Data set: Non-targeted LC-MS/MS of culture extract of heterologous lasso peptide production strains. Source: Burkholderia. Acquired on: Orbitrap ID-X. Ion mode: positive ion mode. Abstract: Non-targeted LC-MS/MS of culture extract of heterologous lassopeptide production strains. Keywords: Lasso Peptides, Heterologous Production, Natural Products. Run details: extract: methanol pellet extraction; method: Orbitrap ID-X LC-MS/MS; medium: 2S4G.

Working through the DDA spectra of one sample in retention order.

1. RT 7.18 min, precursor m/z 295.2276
(67.0543 100%) "C5H7+"
(69.0699 48%) "C5H9+"
(71.0856 27%) "C5H11+"
(79.0543 52%) "C6H7+"
(81.0700 87%) "C6H9+"
(83.0856 29%) "C6H11+"
(91.0544 40%) "C7H7+"
(93.0700 68%) "C7H9+"
(95.0492 27%) "C6H7O+"
(95.0856 76%) "C7H11+"
(105.0701 33%) "C8H9+ loss of C10H22O3"
(107.0858 41%) "C8H11+ loss of C10H20O3"
(109.1014 47%) "C8H13+ loss of C10H18O3"
(119.0858 34%) "C9H11+ loss of C9H20O3"
(121.1014 34%) "C9H13+ loss of C9H18O3"
(133.1015 28%) "C10H13+ loss of C8H18O3"
(135.1172 25%) "C10H15+ loss of C8H16O3"
(137.0965 30%) "C9H13O+ loss of C9H18O2"
The ion is C18H31O3+. (p = 1.00)

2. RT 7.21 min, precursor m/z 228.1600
(56.0495 10%) "C3H6N+ loss of C9H16O3"
(57.0699 100%) "C4H9+ loss of C8H13NO3"
(67.0542 6%) "C5H7+ loss of C7H15NO3"
(68.0495 4%) "C4H6N+ loss of C8H16O3"
(74.0236 3%)
(74.0600 21%) "C3H8NO+ loss of C9H14O2"
(86.0600 8%) "C4H8NO+ loss of C8H14O2"
(86.0964 9%) "C5H12N+ loss of C7H10O3"
(87.0634 4%)
(87.0998 6%)
(102.0550 24%) "C4H8NO2+ loss of C8H14O"
(109.1012 6%) "C8H13+ loss of C4H9NO3"
C12H22NO3+; most likely C12H21NO3 as [M+H]+. No structure assigned. Class: Carboxylic acids and derivatives. (p = 0.98).
Structure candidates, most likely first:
  C8-homoserine lactone, CCCCCCCC(=O)NC1CCOC1=O as [M+H]+: 0.30
  N-(octanoyl)-homoserine, CCCCCCCC(=O)NC(CCO)C(=O)O as [M+H-H2O]+: 0.04
  none of these: 0.66

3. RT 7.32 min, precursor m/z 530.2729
(98.0599 12%) "C5H8NO+"
(154.0866 4%) "C8H12NO2+"
(318.2054 7%) "C19H28NO3+"
(340.1887 73%) "C19H27NNaO3+ loss of C8H14O5"
(342.2071 5%) "C21H28NO3+ loss of C6H13NaO5"
(354.2022 6%)
(370.1993 3%) "C20H29NNaO4+ loss of C7H12O4"
(380.2203 15%) "C22H31NNaO3+ loss of C5H10O5"
(388.2498 6%)
(400.2105 25%)
(410.2307 35%) "C23H33NNaO4+ loss of C4H8O4"
(414.2283 4%)
(422.2266 4%)
(430.2576 5%)
(440.2388 7%)
(452.2413 10%) "C25H35NNaO5+ loss of C2H6O3"
(470.2508 100%) "C25H37NNaO6+ loss of C2H4O2"
(530.2714 83%) "C27H41NNaO8+ (precursor)"
Level 2: C27H41NO8 | [M+Na]+ | CC(=O)OC(C)C=CC(=O)NC1CC(C)C(CC=C(C)C=CC2OC(C)(O)CC3(CO3)C2O)OC1C. (Lipids and lipid-like molecules / Fatty Acyls)

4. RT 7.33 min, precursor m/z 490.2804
(69.0698 15%) "C5H9+"
(72.0807 16%) "C4H10N+"
(84.0808 19%) "C5H10N+"
(98.0601 92%) "C5H8NO+"
(99.0442 30%) "C5H7O2+"
(109.0647 17%) "C7H9O+"
(110.0965 65%) "C7H12N+"
(119.0856 14%) "C9H11+"
(128.1072 90%) "C7H14NO+"
(154.0866 100%) "C8H12NO2+"
(180.1390 17%) "C11H18NO+"
(195.1177 30%) "C15H15+"
(197.1334 17%) "C15H17+"
(208.1341 30%) "C12H18NO2+"
(268.1558 27%)
(297.1854 15%) "C20H25O2+ loss of C7H15NO5"
(412.2503 21%)
(430.2615 62%)
The ion is C27H40NO7+. (p = 1.00)

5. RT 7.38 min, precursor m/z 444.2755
(76.0394 15%) "C2H6NO2+"
(91.8614 4%)
(119.0857 6%) "C9H11+"
(155.0859 10%) "C12H11+"
(158.0812 7%) "C7H12NO3+"
(173.0965 10%) "C12H13O+"
(183.1170 6%) "C14H15+"
(197.1325 6%) "C15H17+"
(209.1331 100%) "C16H17+"
(215.1457 7%)
(223.1478 7%) "C17H19+"
(227.1434 11%) "C16H19O+"
(275.1793 7%)
(315.2114 6%) "C24H27+ loss of C2H11NO5"
(333.1830 4%)
(333.2225 24%) "C24H29O+ loss of C2H9NO4"
(351.2325 15%) "C24H31O2+ loss of C2H7NO3"
(426.2672 12%)
The ion is C26H38NO5+. Class: Steroids and steroid derivatives. (p = 1.00)

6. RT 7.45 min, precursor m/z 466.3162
(76.0393 29%) "C2H6NO2+"
(107.0856 9%) "C8H11+"
(158.0814 32%) "C7H12NO3+ (*C(C)CCC(=O)NCC(=O)O)"
(159.1171 14%) "C12H15+"
(185.1329 10%) "C14H17+"
(199.1485 20%) "C15H19+"
(209.1329 41%) "C16H17+"
(211.1486 13%) "C16H19+"
(213.1642 28%) "C16H21+"
(223.1488 8%) "C17H19+"
(225.1643 11%) "C17H21+"
(227.1435 38%) "C16H19O+"
(227.1799 18%) "C17H23+"
(241.1954 12%) "C18H25+"
(319.2427 55%) "C24H31+ loss of C2H13NO6"
(337.2531 100%) "C24H33O+ loss of C2H11NO5"
(412.2854 83%) "C26H38NO3+ loss of 3 H2O"
(430.2959 9%) "C26H40NO4+ loss of 2 H2O"
Neutral formula C26H43NO6 ([M+H]+); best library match glycocholic acid, SMILES C(C)(CCC(=O)NCC(=O)O)C1CCC2C3C(O)CC4CC(O)CCC4(C)C3CC(O)C12C.

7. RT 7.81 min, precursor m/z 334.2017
(79.0542 18%) "C6H7+"
(81.0699 17%) "C6H9+"
(93.0699 10%) "C7H9+"
(95.0856 8%) "C7H11+"
(97.0648 9%) "C6H9O+"
(98.0601 100%) "C5H8NO+"
(105.0700 7%) "C8H9+"
(107.0855 8%) "C8H11+"
(111.0804 6%) "C7H11O+"
(119.0856 12%) "C9H11+"
(131.0857 5%) "C10H11+"
(133.1013 16%) "C10H13+"
(143.0856 6%) "C11H11+ loss of C8H17NO4"
(154.0863 5%) "C8H12NO2+ loss of C11H16O2"
(159.1170 7%) "C12H15+ loss of C7H13NO4"
(161.0962 15%) "C11H13O+ loss of C8H15NO3"
(173.1327 12%) "C13H17+ loss of C6H11NO4"
(334.2014 26%) "C19H28NO4+ (precursor)"
The ion is C19H28NO4+. (p = 1.00)

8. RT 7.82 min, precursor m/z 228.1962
(55.0545 60%) "C4H7+ loss of C9H19NO2"
(57.0702 15%) "C4H9+ loss of C9H17NO2"
(67.0545 64%) "C5H7+ loss of C8H19NO2"
(68.0498 16%) "C4H6N+ loss of C9H20O2"
(69.0702 22%) "C5H9+ loss of C8H17NO2"
(79.0546 9%) "C6H7+ loss of C7H19NO2"
(81.0703 54%) "C6H9+ loss of C7H17NO2"
(83.0859 25%) "C6H11+ loss of C7H15NO2"
(86.0605 30%) "C4H8NO+ loss of C9H18O"
(86.0969 34%) "C5H12N+ loss of C8H14O2"
(87.0638 17%)
(87.1002 25%)
(93.0704 13%) "C7H9+ loss of C6H17NO2"
(95.0860 100%) "C7H11+ loss of C6H15NO2"
(97.1017 12%) "C7H13+ loss of C6H13NO2"
(109.1019 38%) "C8H13+ loss of C5H13NO2"
(114.0557 10%) "C5H8NO2+ loss of C8H18"
(175.1495 10%)
The ion is C13H26NO2+. (p = 0.98).
Structure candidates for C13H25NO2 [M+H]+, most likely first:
  13-aminotridec-8-enoic acid, NCCCCC=CCCCCCCC(=O)O: 0.35
  none of these: 0.65

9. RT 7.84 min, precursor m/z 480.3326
(90.0548 54%) "C3H8NO2+"
(159.1170 7%) "C12H15+"
(172.0969 22%) "C8H14NO3+ (*C(C)CCC(=O)NC(C)C(=O)O)"
(185.1326 7%) "C14H17+"
(199.1482 15%) "C15H19+"
(209.1326 34%) "C16H17+"
(211.1485 11%) "C16H19+"
(213.1639 23%) "C16H21+"
(225.1639 7%) "C17H21+"
(227.1430 26%) "C16H19O+"
(227.1799 12%) "C17H23+"
(229.1590 7%) "C16H21O+"
(241.1955 8%) "C18H25+"
(295.2422 7%)
(319.2422 49%) "C24H31+ loss of C3H15NO6"
(337.2529 100%) "C24H33O+ loss of C3H13NO5"
(426.3011 75%) "C27H40NO3+ loss of 3 H2O"
(444.3102 8%) "C27H42NO4+ loss of 2 H2O"
C27H45NO6, seen as [M+H]+. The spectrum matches Ala-CA, CC(NC(=O)CCC(C)C1CCC2C3C(O)CC4CC(O)CCC4(C)C3CC(O)C12C)C(=O)O (MSI level 2).

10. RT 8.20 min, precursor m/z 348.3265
(91.0541 100%) "C7H7+"
(136.0617 7%)
(256.2636 25%) "C16H34NO+ loss of C7H8"
(348.3263 37%) "C23H42NO+ (precursor)"
C23H42NO+; most likely C23H42NO as [M]+. No structure assigned. Class: Benzene and substituted derivatives. (p = 0.90).
Structure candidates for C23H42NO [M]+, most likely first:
  CCCCCCCCCCCCC(O)C[N+](C)(C)Cc1ccccc1 (in silico): 0.16
  none of these: 0.84

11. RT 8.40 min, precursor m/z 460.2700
(81.0331 11%) "C5H5O+"
(81.0696 12%) "C6H9+"
(93.0697 9%) "C7H9+"
(98.0597 72%) "C5H8NO+"
(105.0696 10%) "C8H9+"
(107.0852 11%) "C8H11+"
(110.0962 14%) "C7H12N+"
(119.0853 11%) "C9H11+"
(128.1067 12%) "C7H14NO+"
(136.0756 11%) "C8H10NO+"
(145.1010 19%) "C11H13+"
(150.0910 9%) "C9H12NO+"
(154.0860 41%) "C8H12NO2+"
(157.1008 14%) "C12H13+"
(159.1166 18%) "C12H15+"
(180.1383 15%) "C11H18NO+"
(208.1331 24%) "C12H18NO2+"
(460.2694 100%) "C26H38NO6+ (precursor)"
The ion is C26H38NO6+. (p = 1.00)

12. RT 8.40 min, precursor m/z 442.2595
(67.0540 17%) "C5H7+"
(95.0491 16%) "C6H7O+"
(98.0600 100%) "C5H8NO+"
(110.0964 16%) "C7H12N+"
(119.0856 13%) "C9H11+"
(136.0757 12%) "C8H10NO+"
(141.0546 25%) "C7H9O3+"
(143.0855 13%) "C11H11+"
(145.1013 13%) "C11H13+"
(154.0864 54%) "C8H12NO2+"
(157.1019 14%) "C12H13+"
(159.1172 19%) "C12H15+"
(169.1012 12%) "C13H13+"
(180.1387 26%) "C11H18NO+"
(185.1334 10%) "C14H17+"
(194.1178 12%) "C11H16NO2+"
(208.1342 12%) "C12H18NO2+"
(442.2606 85%) "C26H36NO5+ (precursor)"
The ion is C26H36NO5+. (p = 0.98)

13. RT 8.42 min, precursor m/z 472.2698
(95.0487 29%) "C6H7O+"
(98.0597 100%) "C5H8NO+"
(99.0436 18%) "C5H7O2+"
(109.0280 42%) "C6H5O2+"
(109.0644 32%) "C7H9O+"
(110.0961 38%) "C7H12N+"
(121.0644 16%) "C8H9O+"
(128.1066 55%) "C7H14NO+"
(133.1009 31%) "C10H13+"
(135.0801 30%) "C9H11O+"
(145.1010 16%) "C11H13+"
(154.0859 73%) "C8H12NO2+"
(161.0959 23%) "C11H13O+"
(173.1326 13%) "C13H17+"
(185.0957 22%) "C13H13O+"
(208.1326 15%) "C12H18NO2+"
(394.2375 17%) "C25H32NO3+ loss of C2H6O3"
(412.2487 93%) "C25H34NO4+ loss of C2H4O2"
The ion is C27H38NO6+. (p = 1.00)

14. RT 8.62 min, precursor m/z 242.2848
(57.0697 100%) "C4H9+ loss of C12H27N"
(71.0852 49%) "C5H11+ loss of C11H25N"
(130.1588 16%) "C8H20N+ loss of C8H16"
(242.2844 51%) "C16H36N+ (precursor)"
The ion is C16H36N+. Class: Organonitrogen compounds. (p = 1.00)

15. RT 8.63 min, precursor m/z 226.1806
(55.0542 100%) "C4H7+ loss of C9H17NO2"
(57.0698 38%) "C4H9+ loss of C9H15NO2"
(67.0542 40%) "C5H7+ loss of C8H17NO2"
(69.0698 41%) "C5H9+ loss of C8H15NO2"
(79.0542 28%) "C6H7+ loss of C7H17NO2"
(81.0698 69%) "C6H9+ loss of C7H15NO2"
(83.0855 52%) "C6H11+ loss of C7H13NO2"
(86.0599 20%)
(93.0698 37%) "C7H9+ loss of C6H15NO2"
(95.0855 56%) "C7H11+ loss of C6H13NO2"
(97.0648 18%) "C6H9O+ loss of C7H15NO"
(97.1012 25%) "C7H13+ loss of C6H11NO2"
(100.0757 19%) "C5H10NO+ loss of C8H14O"
(107.0855 33%) "C8H11+ loss of C5H13NO2"
(121.1014 26%) "C9H13+ loss of C4H11NO2"
(134.0971 11%)
(163.1483 21%) "C12H19+ loss of CH5NO2"
(180.1753 29%) "C12H22N+ loss of CH2O2"
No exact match. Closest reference: FA 13:1;O2 ([M+H-H2O]+ 227.1642), shifted by -0.9840 (+HN -O). 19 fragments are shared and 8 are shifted. That gives C13H24NO2+. Suggests O replaced by NH (such as acid to amide). Treat the relationship as a lead only.

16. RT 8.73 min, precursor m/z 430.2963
(76.0389 44%) "C2H6NO2+"
(95.0851 18%) "C7H11+"
(107.0852 13%) "C8H11+"
(152.0562 17%)
(158.0807 22%) "C7H12NO3+ (*C(C)CCC(=O)NCC(=O)O)"
(159.1162 21%) "C12H15+"
(199.1478 15%) "C15H19+"
(211.1478 14%) "C16H19+"
(213.1634 37%) "C16H21+"
(227.1431 13%) "C16H19O+"
(227.1794 16%) "C17H23+"
(229.1585 13%) "C16H21O+"
(241.1584 13%) "C17H21O+ loss of C9H19NO3"
(319.2418 45%) "C24H31+ loss of C2H9NO4"
(337.2523 100%) "C24H33O+ loss of C2H7NO3"
(355.2628 43%)
(412.2848 29%) "C26H38NO3+ loss of H2O"
(430.2961 28%) "C26H40NO4+ (precursor)"
[M+H-2H2O]+ of glycocholic acid (C26H43NO6); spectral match. CC(CCC(=O)NCC(=O)O)C1CCC2C3C(O)CC4CC(O)CCC4(C)C3CC(O)C12C

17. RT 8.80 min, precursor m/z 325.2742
(67.0540 43%) "C5H7+"
(69.0697 100%) "C5H9+"
(71.0853 12%) "C5H11+"
(79.0540 21%) "C6H7+"
(81.0697 65%) "C6H9+"
(83.0853 59%) "C6H11+"
(93.0697 30%) "C7H9+"
(95.0853 60%) "C7H11+"
(97.0646 11%) "C6H9O+"
(97.1010 32%) "C7H13+"
(107.0853 23%) "C8H11+"
(109.1010 23%) "C8H13+"
(111.0802 8%) "C7H11O+"
(121.1010 31%) "C9H13+"
(123.1166 7%) "C9H15+"
(135.1168 29%) "C10H15+ loss of C10H22O3"
(149.1326 16%) "C11H17+ loss of C9H20O3"
(325.2745 29%) "C20H37O3+ (precursor)"
The ion is C20H37O3+. Class: Glycerolipids. (p = 1.00)

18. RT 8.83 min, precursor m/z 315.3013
(58.0651 30%) "C3H8N+"
(70.0651 100%) "C4H8N+"
(87.0917 3%)
(88.0757 29%) "C4H10NO+"
(268.2643 59%) "C17H34NO+ loss of CH5NO"
(297.2908 14%) "C18H37N2O+ loss of H2O"
(298.2750 4%)
C18H39N2O2+; most likely C18H38N2O2 as [M+H]+. No structure assigned. (p = 0.99)

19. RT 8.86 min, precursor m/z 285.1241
(82.0651 5%) "C5H8N+"
(110.0600 11%) "C6H8NO+ loss of C10H9NO2"
(144.0444 39%) "C9H6NO+ loss of C7H11NO2"
(155.0604 5%) "C10H7N2+ loss of C6H10O3"
(172.0394 8%) "C10H6NO2+ loss of C6H11NO"
(183.0553 7%) "C11H7N2O+ loss of C5H10O2"
(197.1073 15%) "C13H13N2+ loss of C3H4O3"
(199.0504 7%) "C11H7N2O2+ loss of C5H10O"
(208.0758 4%)
(211.0503 8%) "C12H7N2O2+ loss of C4H10O"
(224.0583 7%)
(225.1024 6%) "C14H13N2O+ loss of C2H4O2"
(253.0972 100%) "C15H13N2O2+ loss of CH4O"
(271.1079 12%) "C15H15N2O3+ loss of CH2"
C16H17N2O3+; most likely C16H16N2O3 as [M+H]+. No structure assigned. Class: Indoles and derivatives. (p = 0.97).
Structure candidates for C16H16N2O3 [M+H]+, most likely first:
  methyl 5-(1H-indol-3-yl)-2-propyl-1,3-oxazole-4-carboxylate, CCCc1nc(C(=O)OC)c(-c2c[nH]c3ccccc23)o1: 0.48
  none of these: 0.52

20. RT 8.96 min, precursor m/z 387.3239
(70.0650 40%) "C4H8N+"
(115.0866 100%) "C5H11N2O+"
(116.0706 12%) "C5H10NO2+"
(133.0973 3%) "C5H13N2O2+"
(351.3021 3%) "C21H39N2O2+ loss of 2 H2O"
(369.3131 3%)
Tentative: 3-hydroxyhexadecanoyl ornithine (C21H42N2O4, [M+H]+), CCCCCCCCCCCCCC(O)CC(=O)NC(CCCN)C(=O)O, or a close isomer. The spectrum does not place double bonds or branches.

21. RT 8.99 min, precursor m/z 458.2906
(69.0696 16%) "C5H9+"
(95.0852 16%) "C7H11+"
(98.0597 91%) "C5H8NO+"
(99.0438 19%) "C5H7O2+"
(109.0644 46%) "C7H9O+"
(110.0960 41%) "C7H12N+"
(128.1066 54%) "C7H14NO+"
(131.0852 17%) "C10H11+"
(145.1009 29%) "C11H13+"
(154.0859 62%) "C8H12NO2+"
(157.1009 31%) "C12H13+"
(159.1165 25%) "C12H15+"
(171.1165 22%) "C13H15+"
(180.1382 20%) "C11H18NO+"
(185.1322 32%) "C14H17+"
(225.1636 26%) "C17H21+"
(380.2588 17%) "C25H34NO2+ loss of C2H6O3"
(398.2694 100%) "C25H36NO3+ loss of C2H4O2"
The ion is C27H40NO5+. (p = 1.00)

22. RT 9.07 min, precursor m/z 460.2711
(98.0601 57%) "C5H8NO+"
(99.0441 10%) "C5H7O2+"
(110.0965 22%) "C7H12N+"
(119.0857 10%) "C9H11+"
(128.1071 21%) "C7H14NO+"
(145.1014 25%) "C11H13+"
(154.0865 42%) "C8H12NO2+"
(157.1014 11%) "C12H13+"
(159.0807 9%) "C11H11O+"
(159.1171 16%) "C12H15+"
(171.1172 13%) "C13H15+"
(173.0965 10%) "C12H13O+"
(180.1387 12%) "C11H18NO+"
(185.1329 17%) "C14H17+"
(208.1336 36%) "C12H18NO2+"
(285.1857 10%) "C19H25O2+ loss of C7H13NO4"
(382.2388 17%) "C24H32NO3+ loss of C2H6O3"
(400.2490 100%) "C24H34NO4+ loss of C2H4O2"
The ion is C26H38NO6+. (p = 1.00).
Structure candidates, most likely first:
  CC(=O)OC(C)C=CC(=O)NC1CC(C)C(CC=C(C)C=CC2OCCC3(CO3)C2O)OC1C as [M+H-H2O]+: 0.18
  Spliceostatin E, CC(=O)OC(C)C=CC(=O)NC1CC(C)C(CC=C(C)C=CC2CC(C)=CC(=O)O2)OC1C as [M+H]+: 0.13
  none of these: 0.69

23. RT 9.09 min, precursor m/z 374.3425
(91.0538 100%) "C7H7+"
(282.2793 34%) "C18H36NO+ loss of C7H8"
(374.3420 44%) "C25H44NO+ (precursor)"
The ion is C25H44NO+. (p = 0.99).
Structure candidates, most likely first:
  n-benzyloctadecanamide, CCCCCCCCCCCCCCCCCC(=O)NCc1ccccc1 as [M+H]+: 0.43
  benzyl-hexadecanoyl-dimethylazanium, CCCCCCCCCCCCCCCC(=O)[N+](C)(C)Cc1ccccc1 as [M]+: 0.16
  none of these: 0.41

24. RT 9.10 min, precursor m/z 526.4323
(87.0441 3%)
(89.0596 100%)
(95.0855 4%)
(109.1015 4%)
(133.0860 63%)
(177.1125 13%)
(183.1746 19%) "C12H23O+"
(256.2643 5%) "C16H34NO+"
(283.1768 7%)
(327.2028 54%)
C27H60NO8+; most likely C27H56O8 as [M+NH4]+. No structure assigned. Class: Organooxygen compounds. (p = 0.98).
Structure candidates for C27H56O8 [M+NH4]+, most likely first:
  CCCCCCCCCCCCCOCCOCCOCCOCCOCCOCCOCCO: 0.19
  CCCCCCCCCCCC(C)OCCOCCOCCOCCOCCOCCOCCO (in silico): 0.10
  none of these: 0.71

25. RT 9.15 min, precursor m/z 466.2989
(81.0699 11%) "C6H9+"
(95.0855 11%) "C7H11+"
(107.0855 7%) "C8H11+"
(109.1012 9%) "C8H13+"
(121.1012 12%) "C9H13+"
(126.0220 100%) "C2H8NO3S+"
(135.1169 17%) "C10H15+"
(149.1327 16%) "C11H17+"
(163.1483 10%) "C12H19+"
(177.1277 11%) "C12H17O+"
(177.1642 6%) "C13H21+"
(189.1640 7%) "C14H21+"
(203.1798 7%) "C15H23+"
(208.0642 15%) "C7H14NO4S+ (*C(C)CCC(=O)NCCS(=O)(=O)O)"
(302.1429 6%) "C14H24NO4S+ loss of C12H20"
(323.2739 28%) "C24H35+ loss of C2H9NO4S"
(341.2844 32%) "C24H37O+ loss of C2H7NO3S"
(466.2988 30%) "C26H44NO4S+ (precursor)"
Putatively Taurolithocholic acid (C26H45NO5S, [M+H-H2O]+): CC(CCC(=O)NCCS(=O)(=O)O)C1CCC2C3CCC4CC(O)CCC4(C)C3CCC12C A positional isomer or stereoisomer could give the same spectrum.

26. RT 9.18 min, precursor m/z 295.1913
(57.0334 9%) "C3H5O+"
(57.0699 32%) "C4H9+"
(73.0283 7%) "C3H5O2+"
(83.0855 8%) "C6H11+"
(85.0284 41%) "C4H5O2+"
(97.0284 7%) "C5H5O2+ loss of C12H22O2"
(101.0233 26%) "C4H5O3+ loss of C13H22O"
(105.0699 7%) "C8H9+ loss of C9H18O4"
(121.1013 7%) "C9H13+ loss of C8H14O4"
(123.0807 5%) "C8H11O+ loss of C9H16O3"
(133.0650 100%) "C9H9O+ loss of C8H18O3"
(133.1013 9%) "C10H13+ loss of C7H14O4"
(137.0598 8%) "C8H9O2+ loss of C9H18O2"
(139.1119 14%) "C9H15O+ loss of C8H12O3"
(161.0964 6%) "C11H13O+ loss of C6H14O3"
(175.1124 17%) "C12H15O+ loss of C5H12O3"
(193.1227 11%) "C12H17O2+ loss of C5H10O2"
(221.1181 17%) "C13H17O3+ loss of C4H10O"
The ion is C17H27O4+. (p = 0.99)

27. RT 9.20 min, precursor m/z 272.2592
(57.0697 11%) "C4H9+"
(69.0696 15%) "C5H9+"
(83.0852 13%) "C6H11+ loss of C10H23NO2"
(97.1010 7%) "C7H13+ loss of C9H21NO2"
(114.0912 8%) "C6H12NO+ loss of C10H22O"
(212.2382 4%)
(226.2532 100%) "C15H32N+ loss of CH2O2"
C16H34NO2+; most likely C16H33NO2 as [M+H]+. No structure assigned. Class: Carboxylic acids and derivatives. (p = 0.96).
Structure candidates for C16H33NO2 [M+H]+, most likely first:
  2-aminohexadecanoic acid, CCCCCCCCCCCCCCC(N)C(=O)O: 0.52
  none of these: 0.48

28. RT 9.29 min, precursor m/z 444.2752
(81.0695 11%) "C6H9+"
(93.0695 9%) "C7H9+"
(95.0488 13%) "C6H7O+"
(98.0596 65%) "C5H8NO+"
(105.0695 10%) "C8H9+"
(107.0851 9%) "C8H11+"
(110.0961 12%) "C7H12N+"
(119.0851 10%) "C9H11+"
(128.1066 10%) "C7H14NO+"
(133.1008 10%) "C10H13+"
(143.0852 8%) "C11H11+"
(145.1008 12%) "C11H13+"
(154.0858 21%) "C8H12NO2+"
(157.1010 11%) "C12H13+"
(159.1164 8%) "C12H15+"
(180.1381 13%) "C11H18NO+"
(208.1330 19%) "C12H18NO2+"
(444.2744 100%) "C26H38NO5+ (precursor)"
The ion is C26H38NO5+. (p = 0.99)

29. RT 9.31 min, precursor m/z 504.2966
(81.0698 9%) "C6H9+"
(98.0600 59%) "C5H8NO+"
(99.0440 9%) "C5H7O2+"
(110.0964 22%) "C7H12N+"
(128.1070 30%) "C7H14NO+"
(133.1012 9%) "C10H13+"
(145.1012 15%) "C11H13+"
(147.1169 8%) "C11H15+"
(154.0863 33%) "C8H12NO2+"
(157.1013 10%) "C12H13+"
(159.1170 12%) "C12H15+"
(180.1385 18%) "C11H18NO+"
(208.1334 14%) "C12H18NO2+"
(268.1547 15%) "C14H22NO4+"
(356.2585 13%) "C23H34NO2+ loss of C5H8O5"
(400.2851 10%) "C25H38NO3+ loss of C3H4O4"
(426.2642 11%) "C26H36NO4+ loss of C2H6O3"
(444.2744 100%) "C26H38NO5+ loss of C2H4O2"
C28H42NO7+; most likely C28H41NO7 as [M+H]+. No structure assigned. (p = 0.75).
Structure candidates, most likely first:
  CC(=O)OC(C)C=CC(=O)NC1CC(C)C(CC=C(C)C=CC2OC3(CC3)CC3(CO3)C2O)OC1C as [M+H]+: 0.18
  Spliceostatin B, C=C1CC(C=CC(C)=CCC2OC(C)C(NC(=O)C=CC(C)OC(C)=O)CC2C)OC(CC(=O)O)C1 as [M+H]+: 0.09
  COC1(C)CC2(CO2)C(O)C(C=CC(C)=CCC2OC(C)C(NC(=O)C=CC(C)OC(C)=O)CC2C)O1 as [M+H-H2O]+: 0.03
  none of these: 0.70
